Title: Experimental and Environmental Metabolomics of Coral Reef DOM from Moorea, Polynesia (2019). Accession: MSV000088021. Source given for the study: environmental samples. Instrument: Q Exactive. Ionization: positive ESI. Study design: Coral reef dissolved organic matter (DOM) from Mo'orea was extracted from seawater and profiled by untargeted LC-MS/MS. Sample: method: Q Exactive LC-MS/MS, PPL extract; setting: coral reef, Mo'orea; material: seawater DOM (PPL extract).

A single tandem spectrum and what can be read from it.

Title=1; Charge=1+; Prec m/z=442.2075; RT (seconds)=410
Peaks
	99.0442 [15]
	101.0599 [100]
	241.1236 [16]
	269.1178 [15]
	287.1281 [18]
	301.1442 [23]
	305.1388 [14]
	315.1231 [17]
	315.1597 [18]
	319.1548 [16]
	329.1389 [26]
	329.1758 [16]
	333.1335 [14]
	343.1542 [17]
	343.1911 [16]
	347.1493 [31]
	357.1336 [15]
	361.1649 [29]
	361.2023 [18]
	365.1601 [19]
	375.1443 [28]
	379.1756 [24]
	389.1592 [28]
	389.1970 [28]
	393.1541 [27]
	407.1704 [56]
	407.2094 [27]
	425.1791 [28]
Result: Likely formula C21H28O9 ([M+NH4]+, ion C21H32NO9+).
Fragment ions: 99.0442: C5H7O2+; 101.0599: C5H9O2+; 301.1442: C18H21O4+; 305.1388: C17H21O5+; 315.1231: C18H19O5+; 315.1597: C19H23O4+; 319.1548: C18H23O5+; 329.1389: C19H21O5+; 329.1758: C20H25O4+; 333.1335: C18H21O6+; 343.1542: C20H23O5+ loss of CH9NO4; 347.1493: C19H23O6+ loss of C2H9NO3; 357.1336: C20H21O6+ loss of CH11NO3; 361.1649: C20H25O6+ loss of CH7NO3; 365.1601: C19H25O7+ loss of C2H7NO2; 375.1443: C20H23O7+ loss of CH9NO2; 379.1756: C20H27O7+ loss of CH5NO2; 389.1592: C21H25O7+ loss of 2 H2O + NH3; 393.1541: C20H25O8+ loss of CH7NO; 407.1704: C21H27O8+ loss of H2O + NH3
